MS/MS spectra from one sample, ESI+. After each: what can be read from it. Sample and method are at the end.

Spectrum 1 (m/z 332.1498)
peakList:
- [58.066, 29]
- [69.070, 3]
- [85.029, 3]
- [87.044, 4]
- [105.034, 7, "C7H5O+"]
- [115.039, 6, "C5H7O3+"]
- [127.076, 11, "C7H11O2+"]
- [140.144, 12]
- [141.147, 2]
- [145.086, 2]
- [149.060, 100, "C9H9O2+"]
- [150.063, 9]
- [201.112, 12, "C10H17O4+"]
Assignment: Ion formula C18H22NO5+; adduct and structure open. Class: Benzene and substituted derivatives. Retention 3.3 min.

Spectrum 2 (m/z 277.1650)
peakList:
- [58.066, 2]
- [59.050, 5, "C3H7O+"]
- [69.070, 8, "C5H9+"]
- [80.948, 3]
- [87.044, 76, "C4H7O2+"]
- [88.048, 3]
- [99.081, 2]
- [113.060, 15, "C6H9O2+"]
- [115.039, 80, "C5H7O3+"]
- [116.042, 4]
- [123.044, 4]
- [127.075, 8, "C7H11O2+"]
- [133.050, 5, "C5H9O4+"]
- [137.096, 2]
- [143.070, 4]
- [149.024, 6]
- [155.070, 17]
- [159.066, 4]
- [173.081, 62, "C8H13O4+"]
- [174.084, 6]
- [183.101, 2]
- [201.112, 5, "C10H17O4+ (loss of C3H8O2)"]
- [241.144, 4, "C13H21O4+ (loss of 2 H2O)"]
- [259.154, 100, "C13H23O5+ (loss of H2O)"]
- [260.158, 17]
- [261.159, 2]
Assignment: Ion C13H25O6+, likely [M+H]+ of C13H24O6; structure open. Retention 3.0 min.

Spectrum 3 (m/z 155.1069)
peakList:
- [51.941, 11]
- [55.018, 7, "C3H3O+"]
- [55.055, 11, "C4H7+"]
- [58.066, 20]
- [67.055, 36, "C5H7+ (loss of C4H8O2)"]
- [72.937, 39]
- [79.054, 15, "C6H7+ (loss of C3H8O2)"]
- [81.070, 100, "C6H9+ (loss of C3H6O2)"]
- [83.049, 28, "C5H7O+ (loss of C4H8O)"]
- [83.930, 10]
- [84.938, 7]
- [85.029, 14, "C4H5O2+ (loss of C5H10)"]
- [85.065, 9, "C5H9O+ (loss of C4H6O)"]
- [85.946, 15]
- [90.948, 15]
- [91.054, 12, "C7H7+ (loss of C2H8O2)"]
- [91.891, 10]
- [93.070, 12, "C7H9+ (loss of C2H6O2)"]
- [95.049, 10, "C6H7O+ (loss of C3H8O)"]
- [95.086, 40, "C7H11+ (loss of C2H4O2)"]
- [97.065, 16, "C6H9O+ (loss of C3H6O)"]
- [99.044, 11, "C5H7O2+ (loss of C4H8)"]
- [109.065, 37, "C7H9O+ (loss of C2H6O)"]
- [109.101, 26, "C8H13+ (loss of CH2O2)"]
- [111.044, 81, "C6H7O2+ (loss of C3H8)"]
- [113.964, 78]
- [119.086, 21, "C9H11+ (loss of 2 H2O)"]
- [126.956, 9]
- [126.972, 8]
- [127.075, 19, "C7H11O2+ (loss of C2H4)"]
- [131.951, 12]
- [131.974, 25]
- [137.060, 29]
- [137.096, 38, "C9H13O+ (loss of H2O)"]
- [149.962, 21]
- [155.107, 25, "C9H15O2+ (precursor)"]
Assignment: Ion C9H15O2+, likely [M+H]+ of C9H14O2; structure open. Retention 2.7 min.
Candidates for C9H14O2 [M+H]+, with the chance of each: 4-methyloct-3-ene-2,7-dione, CC(=O)C=C(C)CCC(C)=O (6%); 3-methyloct-3-ene-2,7-dione, CC(=O)CCC=C(C)C(C)=O (6%); none of these (88%)

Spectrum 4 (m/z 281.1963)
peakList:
- [58.066, 15]
- [59.050, 100, "C3H7O+"]
- [73.031, 7]
- [85.902, 10]
- [89.060, 58, "C4H9O2+"]
- [90.977, 8]
- [94.047, 8]
- [103.076, 38, "C5H11O2+"]
- [147.102, 21, "C7H15O3+"]
- [192.841, 8]
- [216.951, 12]
- [227.128, 14]
- [241.763, 8]
Assignment: Ion C13H29O6+, likely [M+H]+ of C13H28O6; structure open. Retention 2.5 min.

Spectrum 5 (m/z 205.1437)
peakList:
- [58.066, 11]
- [59.050, 6, "C3H7O+"]
- [67.055, 12, "C5H7+"]
- [69.021, 5]
- [69.034, 13, "C4H5O+"]
- [71.923, 6]
- [73.029, 6, "C3H5O2+"]
- [79.054, 10, "C6H7+"]
- [81.070, 16, "C6H9+"]
- [83.086, 9, "C6H11+"]
- [85.065, 5, "C5H9O+"]
- [90.977, 10]
- [91.054, 9, "C7H7+"]
- [93.070, 18, "C7H9+"]
- [95.033, 5]
- [95.086, 52, "C7H11+"]
- [96.089, 8]
- [109.065, 33, "C7H9O+ (loss of C3H12O3)"]
- [109.101, 42, "C8H13+ (loss of C2H8O4)"]
- [110.061, 6]
- [111.044, 12, "C6H7O2+ (loss of C4H14O2)"]
- [111.081, 15, "C7H11O+ (loss of C3H10O3)"]
- [119.086, 39, "C9H11+ (loss of CH10O4)"]
- [123.081, 33, "C8H11O+ (loss of C2H10O3)"]
- [126.128, 7]
- [137.096, 100, "C9H13O+ (loss of CH8O3)"]
- [138.100, 11]
- [140.144, 15]
- [141.091, 10, "C8H13O2+ (loss of C2H8O2)"]
- [149.023, 8]
- [151.075, 8]
- [155.107, 53, "C9H15O2+ (loss of CH6O2)"]
- [156.111, 8]
- [169.086, 37]
- [187.097, 21]
Assignment: Ion C10H21O4+, likely [M+H]+ of C10H20O4; structure open. Retention 2.5 min.

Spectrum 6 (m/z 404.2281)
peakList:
- [69.070, 9, "C5H9+"]
- [81.070, 2]
- [101.060, 5, "C5H9O2+"]
- [109.065, 2]
- [111.044, 12, "C6H7O2+"]
- [123.081, 3]
- [125.060, 2]
- [127.076, 3]
- [129.055, 4]
- [137.060, 25, "C8H9O2+"]
- [138.063, 2]
- [141.055, 2]
- [143.070, 3]
- [155.070, 20, "C8H11O3+"]
- [173.081, 35, "C8H13O4+"]
- [213.113, 2]
- [215.128, 28, "C11H19O4+"]
- [216.131, 4]
- [227.128, 5, "C12H19O4+"]
- [229.143, 4, "C12H21O4+"]
- [241.144, 100, "C13H21O4+"]
- [242.147, 15]
- [259.154, 16, "C13H23O5+"]
- [260.158, 3]
- [369.191, 6, "C19H29O7+ (loss of H2O + NH3)"]
- [370.195, 2]
- [387.202, 5, "C19H31O8+ (loss of NH3)"]
- [394.454, 2]
Assignment: Ion C19H34NO8+, likely [M+NH4]+ of C19H30O8; structure open. Retention 3.9 min.
Candidates for C19H30O8 [M+NH4]+, with the chance of each: CC1(C)COC(=O)CCCCC(=O)OCCOC(=O)CCCCC(=O)OC1 (13%); none of these (87%)

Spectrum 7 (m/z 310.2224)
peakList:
- [59.050, 9, "C3H7O+"]
- [85.029, 22, "C4H5O2+"]
- [87.044, 6, "C4H7O2+"]
- [89.060, 100, "C4H9O2+"]
- [90.063, 4]
- [93.070, 3]
- [105.070, 2]
- [111.044, 3]
- [123.042, 3]
- [131.071, 5, "C6H11O3+"]
- [133.086, 23, "C6H13O3+"]
- [134.090, 3]
- [157.049, 2]
- [177.112, 23, "C8H17O4+"]
- [195.099, 7]
- [251.128, 2]
- [274.174, 4]
Assignment: Ion formula C14H32NO6+; adduct and structure open. Class: Organooxygen compounds. Retention 3.1 min.

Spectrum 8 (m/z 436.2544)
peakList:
- [59.050, 9, "C3H7O+"]
- [67.055, 8, "C5H7+"]
- [69.070, 29, "C5H9+"]
- [85.029, 8, "C4H5O2+"]
- [89.060, 6, "C4H9O2+"]
- [90.977, 11]
- [97.101, 17, "C7H13+"]
- [99.044, 8, "C5H7O2+"]
- [101.060, 8, "C5H9O2+"]
- [107.086, 6, "C8H11+"]
- [111.044, 6, "C6H7O2+"]
- [111.080, 6, "C7H11O+"]
- [125.096, 32, "C8H13O+"]
- [129.055, 8, "C6H9O3+"]
- [145.050, 90, "C6H9O4+"]
- [153.091, 37, "C9H13O2+"]
- [154.094, 5]
- [155.107, 8, "C9H15O2+"]
- [171.102, 27, "C9H15O3+"]
- [173.118, 8, "C9H17O3+"]
- [189.112, 39, "C9H17O4+"]
- [190.115, 5]
- [201.112, 6, "C10H17O4+"]
- [213.112, 63, "C11H17O4+"]
- [214.116, 5]
- [215.128, 23, "C11H19O4+"]
- [220.936, 5]
- [221.154, 7, "C14H21O2+"]
- [231.123, 11, "C11H19O5+"]
- [239.164, 14, "C14H23O3+"]
- [257.175, 100, "C14H25O4+"]
- [258.179, 16]
- [383.208, 22, "C20H31O7+ (loss of 2 H2O + NH3)"]
- [384.210, 10]
- [401.218, 72, "C20H33O8+ (loss of H2O + NH3)"]
- [402.221, 14]
Assignment: Ion C20H38NO9+, likely [M+NH4]+ of C20H34O9; structure open. Retention 3.8 min.

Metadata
Species: Mus musculus
Acquired on: Q Exactive
Material: serum
Method: C18 positive mode DDA Q Exactive
Data set: Maternal Infant Mouse Antibiotics
